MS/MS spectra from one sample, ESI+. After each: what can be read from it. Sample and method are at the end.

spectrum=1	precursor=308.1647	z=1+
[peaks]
[58.0656,100] [C3H8N+] [59.0497,10] [C3H7O+] [70.0655,8] [C4H8N+] [74.0604,8] [C3H8NO+] [90.9768,11]
[94.0653,9] [C6H8N+] [131.0496,16] [C9H7O+] [191.0863,9] [C15H11+] [216.0935,12] [C17H12+•] [217.1017,14] [C17H13+ loss of C3H9NO2]
[229.1011,69] [C18H13+ loss of C2H9NO2] [231.1170,11] [C18H15+ loss of C2H7NO2] [235.1125,10] [C17H15O+ loss of C3H7NO] [245.0972,10] [C18H13O+ loss of C2H9NO] [247.1122,20] [C18H15O+ loss of C2H7NO]
[272.1436,11] [C20H18N+ loss of 2 H2O] [290.1537,86] [C20H20NO+ loss of H2O] [291.1586,17] [308.1653,44] [C20H22NO2+ (precursor)]
Call: C20H22NO2+; most likely C20H21NO2 as [M+H]+. No structure assigned. Likely class: Dibenzocycloheptenes. Estimated probability 0.96. Elutes at 3.2 min.

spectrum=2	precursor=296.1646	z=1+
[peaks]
[58.0657,3] [C3H8N+] [81.0701,3] [C6H9+] [87.0441,6] [C4H7O2+] [90.9767,4] [91.0544,3] [C7H7+]
[121.1014,3] [C9H13+] [191.0860,9] [C15H11+] [192.0893,2] [193.1017,3] [C15H13+] [203.0864,3] [C16H11+ loss of C3H11NO2]
[205.1016,18] [C16H13+ loss of C3H9NO2] [206.1050,4] [207.1175,3] [C16H15+ loss of C3H7NO2] [217.1014,19] [C17H13+ loss of C2H9NO2] [219.1167,6] [C17H15+ loss of C2H7NO2]
[229.1014,5] [C18H13+ loss of CH9NO2] [235.1119,17] [C17H15O+ loss of C2H7NO] [236.1151,2] [247.1116,6] [C18H15O+ loss of CH7NO] [277.1785,3]
[278.1535,3] [C19H20NO+ loss of H2O] [296.1647,100] [C19H22NO2+ (precursor)]
Call: C19H22NO2+; most likely C19H21NO2 as [M+H]+. No structure assigned. Estimated probability 0.93. Elutes at 3.0 min.

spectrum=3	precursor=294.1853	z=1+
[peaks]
[58.0656,5] [C3H8N+] [90.9767,5] [91.0542,72] [C7H7+] [92.0576,5] [105.0700,49] [C8H9+]
[106.0733,5] [117.0701,50] [C9H9+] [118.0734,5] [155.0857,15] [C12H11+] [178.0780,4]
[191.0859,24] [C15H11+] [205.1016,9] [C16H13+ loss of C4H11NO] [218.1091,10] [C17H14+•] [233.1325,100] [C18H17+ loss of C2H7NO] [234.1359,23]
[294.1853,29] [C20H24NO+ (precursor)]
Call: The ion is C20H24NO+. Likely class: Dibenzocycloheptenes. Estimated probability 1.00. Elutes at 3.9 min.

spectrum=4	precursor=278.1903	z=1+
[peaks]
[58.0656,3] [C3H8N+ dimethyliminium] [84.0809,9] [C5H10N+] [91.0542,34] [C7H7+ benzyl/tropylium] [92.0576,3] [105.0700,29] [C8H9+]
[106.0733,3] [117.0700,28] [C9H9+] [118.0733,3] [129.0701,3] [C10H9+] [155.0857,8] [C12H11+]
[178.0779,2] [179.0861,3] [C14H11+ loss of C6H13N] [191.0859,12] [C15H11+ loss of C5H13N] [192.0884,2] [205.1016,5] [C16H13+ from *C=C1c2ccccc2CCc2ccccc21]
[218.1091,6] [C17H14+•] [233.1325,35] [C18H17+ loss of C2H7N] [234.1359,7] [278.1904,100] [C20H24N+ (precursor)]
Call: Level 2: Amitriptyline | C20H23N | [M+H]+ | CN(C)CCC=C1c2ccccc2CCc2ccccc21. Compound class: Benzenoids > Dibenzocycloheptenes. Elutes at 3.8 min.

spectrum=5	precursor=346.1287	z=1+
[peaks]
[300.0867,100] [C16H14NO5+ loss of C2H6O] [301.0901,19] [318.0973,73] [C16H16NO6+ loss of C2H4] [319.1007,14]
Call: The ion is C18H20NO6+. Estimated probability 0.97. Elutes at 3.3 min.

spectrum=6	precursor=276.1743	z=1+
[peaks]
[58.0656,23] [C3H8N+] [76.0401,4] [84.0809,17] [C5H10N+] [90.9766,9] [103.9747,5]
[113.9636,5] [177.1646,5] [191.0860,13] [C15H11+ loss of C5H11N] [202.2495,4] [205.1018,9] [C16H13+ loss of C4H9N]
[216.0934,22] [C17H12+•] [217.0974,7] [231.1168,31] [C18H15+ loss of C2H7N] [260.0911,8] [276.1747,100] [C20H22N+ (precursor)]
Call: C20H22N+; most likely C20H21N as [M+H]+. No structure assigned. Likely class: Dibenzocycloheptenes. Estimated probability 0.92. Elutes at 3.0 min.
Possible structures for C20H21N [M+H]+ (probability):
  cyclobenzaprine, CN(C)CCC=C1c2ccccc2C=Cc2ccccc21, p=44%
  CN(C)CCC=C1C=c2ccccc2=Cc2ccccc21, p=6%
  other, p=50%

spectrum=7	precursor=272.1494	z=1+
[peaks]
[59.0496,8] [C3H7O+] [90.9767,6] [101.0598,54] [C5H9O2+] [240.1231,100] [C12H18NO4+ loss of CH4O] [241.1265,11]
[272.1491,9] [C13H22NO5+ (precursor)]
Call: C13H22NO5+; most likely C13H21NO5 as [M+H]+. No structure assigned. Estimated probability 0.93. Elutes at 3.1 min.
Possible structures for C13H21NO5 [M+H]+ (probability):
  C=CC(=O)N(CCCC(=O)OC)CCCC(=O)OC, p=10%
  other, p=90%

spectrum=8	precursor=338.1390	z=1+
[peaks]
[58.0656,100] [C3H8N+] [102.0915,11] [C5H12NO+] [338.1389,33] [C20H20NO4+ (precursor)]
Call: Formula only (level 4): ion C20H20NO4+; adduct uncertain. Elutes at 3.0 min.

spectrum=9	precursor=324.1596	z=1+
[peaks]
[58.0656,100] [C3H8N+] [59.0496,9] [C3H7O+] [74.0604,6] [C3H8NO+] [84.0809,11] [C5H10N+] [102.0915,6] [C5H12NO+]
[217.1013,7] [C17H13+] [245.0960,9] [C18H13O+ loss of C2H9NO2] [280.1699,13] [C19H22NO+ loss of CO2] [281.1736,5] [306.1489,36] [C20H20NO2+ loss of H2O]
[307.1520,10] [308.1655,9] [324.1598,21] [C20H22NO3+ (precursor)]
Call: C20H22NO3+; most likely C20H21NO3 as [M+H]+. No structure assigned. Estimated probability 0.76. Elutes at 3.1 min.
Possible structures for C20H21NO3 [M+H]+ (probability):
  CN(C)CCC=C1c2ccccc2COc2ccc(C(=O)O)cc21, p=40%
  other, p=60%

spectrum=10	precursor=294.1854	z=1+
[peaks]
[58.0656,39] [C3H8N+] [84.0809,17] [C5H10N+] [191.0859,13] [C15H11+] [205.1015,12] [C16H13+ loss of C4H11NO] [216.0935,23] [C17H12+•]
[231.1169,39] [C18H15+ loss of C2H9NO] [232.1202,7] [276.1747,100] [C20H22N+ loss of H2O] [277.1782,24] [294.1853,24] [C20H24NO+ (precursor)]
Call: C20H24NO+; most likely C20H23NO as [M+H]+. No structure assigned. Likely class: Dibenzocycloheptenes. Estimated probability 1.00. Elutes at 3.0 min.
Possible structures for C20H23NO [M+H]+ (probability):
  E-10-Hydroxyamitriptyline, CN(C)CCC=C1c2ccccc2CC(O)c2ccccc21, p=62%
  CN(C)CCCC1(O)c2ccccc2C=Cc2ccccc21, p=5%
  other, p=33%

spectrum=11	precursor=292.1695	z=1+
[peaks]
[58.0656,34] [C3H8N+] [84.0809,49] [C5H10N+] [91.0542,22] [C7H7+] [117.0701,4] [C9H9+] [119.0493,7] [C8H7O+]
[134.9219,3] [178.0778,8] [C14H10+•] [191.0858,8] [C15H11+] [193.1016,10] [C15H13+ loss of C5H9NO] [203.0859,7] [C16H11+ loss of C4H11NO]
[216.0934,5] [C17H12+•] [219.1170,18] [C17H15+ loss of C3H7NO] [220.1199,5] [229.1013,52] [C18H13+ loss of C2H9NO] [230.1044,9]
[231.1169,17] [C18H15+ loss of C2H7NO] [233.1323,4] [C18H17+ loss of C2H5NO] [247.1116,17] [C18H15O+ loss of C2H7N] [248.1153,3] [274.1587,11] [C20H20N+ loss of H2O]
[276.1747,36] [292.1695,100] [C20H22NO+ (precursor)]
Call: C20H22NO+; most likely C20H21NO as [M+H]+. No structure assigned. Likely class: Dibenzocycloheptenes. Estimated probability 0.84. Elutes at 3.3 min.
Possible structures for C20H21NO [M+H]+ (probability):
  CN(C)CCC=C1c2ccccc2C2OC2c2ccccc21, p=35%
  other, p=65%

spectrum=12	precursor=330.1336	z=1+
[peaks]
[284.0918,100] [C16H14NO4+ loss of C2H6O] [285.0952,18] [302.1024,36] [C16H16NO5+ loss of C2H4] [303.1057,7]
Call: C18H20NO5+; most likely C18H19NO5 as [M+H]+. No structure assigned. Estimated probability 0.98. Elutes at 3.8 min.

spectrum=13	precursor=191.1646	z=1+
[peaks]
[57.0703,18] [C4H9+] [59.0496,100] [C3H7O+] [87.0441,6] [C4H7O2+] [100.0244,4] [105.9631,6]
[110.0090,8] [128.0196,33]
Call: C10H23O3+; most likely C10H22O3 as [M+H]+. No structure assigned. Likely class: Organooxygen compounds. Estimated probability 0.91. Elutes at 3.6 min.
Possible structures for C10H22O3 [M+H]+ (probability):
  1-(1-butoxypropan-2-yloxy)propan-2-ol, CCCCOCC(C)OCC(C)O, p=27%
  2-(2-butoxypropoxy)propan-1-ol, CCCCOC(C)COC(C)CO, p=5%
  3-(3-butoxypropoxy)propan-1-ol, CCCCOCCCOCCCO (in silico), p=3%
  1-(2-butoxypropoxy)propan-2-ol, CCCCOC(C)COCC(C)O, p=3%
  other, p=62%

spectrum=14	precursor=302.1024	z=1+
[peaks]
[284.0918,100] [C16H14NO4+ loss of H2O] [285.0952,20] [302.1024,57] [C16H16NO5+ (precursor)]
Call: C16H16NO5+; most likely C16H15NO5 as [M+H]+. No structure assigned. Estimated probability 0.96. Elutes at 3.4 min.

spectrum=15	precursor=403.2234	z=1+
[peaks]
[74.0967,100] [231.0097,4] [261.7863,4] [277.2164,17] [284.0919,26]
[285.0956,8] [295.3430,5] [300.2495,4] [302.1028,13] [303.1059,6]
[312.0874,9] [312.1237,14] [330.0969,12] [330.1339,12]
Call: No annotation. Elutes at 3.8 min.

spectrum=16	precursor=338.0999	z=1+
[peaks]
[58.0655,2] [C3H8N+] [68.9752,1] [68.9902,1] [102.9217,1] [112.9792,2]
[137.0577,2] [C6H10NaO2+] [137.1332,2] [140.0691,2] [C5H11NNaO2+] [237.8028,2] [280.8078,2]
[289.0623,2] [320.0889,15] [C17H15NNaO4+ loss of H2O] [321.0925,3] [338.0999,100] [C17H17NNaO5+ (precursor)]
Call: C17H17NNaO5+; most likely C17H17NO5 as [M+Na]+. No structure assigned. This ion alone may not settle the call. Estimated probability 0.91. Elutes at 3.5 min.

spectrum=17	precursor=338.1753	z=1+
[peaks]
[50.0503,4] [58.0656,98] [C3H8N+] [60.0226,5] [84.0810,17] [C5H10N+] [156.0771,11]
[166.8134,6] [217.1016,9] [C17H13+] [245.0965,10] [C18H13O+ loss of C3H11NO2] [264.7021,7] [306.1487,100] [C20H20NO2+ loss of CH4O]
[307.1527,24]
Call: C21H24NO3+; most likely C21H23NO3 as [M+H]+. No structure assigned. Estimated probability 0.93. Elutes at 3.3 min.

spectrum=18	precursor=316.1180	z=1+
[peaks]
[284.0918,100] [C16H14NO4+ loss of CH4O] [285.0952,20] [302.1024,58] [C16H16NO5+ loss of CH2] [303.1060,10]
Call: C17H18NO5+; most likely C17H17NO5 as [M+H]+. No structure assigned. Estimated probability 0.98. Elutes at 3.6 min.

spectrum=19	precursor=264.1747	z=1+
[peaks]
[70.0654,15] [C4H8N+] [91.0542,94] [C7H7+ benzyl/tropylium] [92.0575,7] [105.0700,83] [C8H9+] [106.0733,8]
[117.0700,69] [C9H9+] [118.0733,6] [129.0701,6] [C10H9+] [155.0856,23] [C12H11+] [178.0778,6]
[179.0861,6] [C14H11+ loss of C5H11N] [191.0859,32] [C15H11+ loss of C4H11N] [192.0886,5] [204.0937,4] [205.1016,14] [C16H13+ from *C=C1c2ccccc2CCc2ccccc21]
[218.1091,16] [C17H14+•] [233.1326,100] [C18H17+ loss of CH5N] [234.1359,20] [264.1747,94] [C19H22N+ (precursor)]
Call: Level 2: Nortriptyline | C19H21N | [M+H]+ | CNCCC=C1c2ccccc2CCc2ccccc21. Class: Benzenoids > Dibenzocycloheptenes. Elutes at 3.8 min.

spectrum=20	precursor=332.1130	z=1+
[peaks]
[149.0599,10] [C9H9O2+] [300.0867,100] [C16H14NO5+ loss of CH4O] [301.0902,19] [318.0973,79] [C16H16NO6+ loss of CH2] [319.1006,13]
Call: The ion is C17H18NO6+. Estimated probability 0.99. Elutes at 3.0 min.

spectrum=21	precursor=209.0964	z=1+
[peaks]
[84.9597,8] [87.0441,15] [103.0543,62] [C8H7+] [104.0577,6] [105.0337,15] [C7H5O+]
[131.0495,100] [C9H7O+ loss of C6H6] [132.0529,10] [149.0599,30] [209.0964,70] [C15H13O+ (precursor)]
Call: C15H13O+; most likely C15H12O as [M+H]+. No structure assigned. Estimated probability 0.94. Elutes at 3.3 min.
Possible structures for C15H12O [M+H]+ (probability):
  Chalcone, O=C(C=Cc1ccccc1)c1ccccc1, p=12%
  O=C1CC(c2ccccc2)c2ccccc21, p=12%
  3,3-diphenylprop-1-en-1-one, O=C=CC(c1ccccc1)c1ccccc1, p=5%
  other, p=71%

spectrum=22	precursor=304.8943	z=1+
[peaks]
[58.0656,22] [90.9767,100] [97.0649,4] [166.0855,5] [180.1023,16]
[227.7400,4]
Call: No annotation. Elutes at 3.1 min.

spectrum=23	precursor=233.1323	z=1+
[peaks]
[91.0542,48] [C7H7+] [92.0575,3] [105.0700,28] [C8H9+] [106.0734,3] [117.0701,19] [C9H9+]
[129.0701,3] [C10H9+] [155.0857,9] [C12H11+ loss of C6H6] [164.9209,4] [164.9301,7] [178.0779,2]
[191.0858,12] [C15H11+ loss of C3H6] [193.9305,2] [203.0862,2] [C16H11+ loss of C2H6] [204.0935,5] [C16H12+•] [205.1017,11] [C16H13+ loss of C2H4]
[218.1092,14] [C17H14+•] [219.1124,3] [233.1326,100] [C18H17+ (precursor)]
Call: The ion is C18H17+. Estimated probability 1.00. Co-elutes with scan 19, which gives this ion as a fragment: possibly formed in the source. Elutes at 3.8 min.

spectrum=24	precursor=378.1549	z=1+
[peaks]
[90.9766,6] [97.0652,5] [C6H9O+] [137.0661,4] [164.9207,13] [212.1073,7] [C14H14NO+]
[229.1094,6] [246.1125,6] [C14H16NO3+] [254.0809,8] [255.0898,7] [256.0969,9] [C15H14NO3+]
[272.0920,6] [C15H14NO4+] [286.1072,19] [C16H16NO4+ loss of C3H8O3] [288.1229,22] [C16H18NO4+ loss of C3H6O3] [300.0867,14] [C16H14NO5+ loss of C3H10O2] [332.1128,100] [C17H18NO6+ loss of C2H6O]
[333.1166,17] [360.1437,50] [C19H22NO6+ loss of H2O] [361.1483,9]
Call: C19H24NO7+; most likely C19H23NO7 as [M+H]+. No structure assigned. Estimated probability 0.87. Elutes at 3.4 min.

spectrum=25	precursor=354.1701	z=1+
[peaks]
[58.0656,33] [C3H8N+] [90.9766,3] [193.0656,10] [C14H9O+] [215.0858,4] [231.0806,17]
[232.0858,4] [233.0601,13] [233.0961,5] [C17H13O+] [234.0629,5] [241.0649,3]
[247.0753,6] [259.0754,41] [C18H11O2+ loss of C3H13NO2] [260.0786,9] [277.0859,18] [C18H13O3+ loss of C3H11NO] [291.1018,7] [C19H15O3+ loss of C2H9NO]
[308.8999,3] [322.1439,14] [C20H20NO3+ loss of CH4O] [323.1483,3] [336.0837,3] [336.1593,9] [C21H22NO3+ loss of H2O]
[337.1629,4] [354.1701,100] [C21H24NO4+ (precursor)]
Call: The ion is C21H24NO4+. Estimated probability 0.95. Elutes at 3.2 min.

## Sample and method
Instrument: Q Exactive
Study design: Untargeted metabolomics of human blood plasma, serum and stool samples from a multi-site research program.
Sample metadata: run type: standard
Study: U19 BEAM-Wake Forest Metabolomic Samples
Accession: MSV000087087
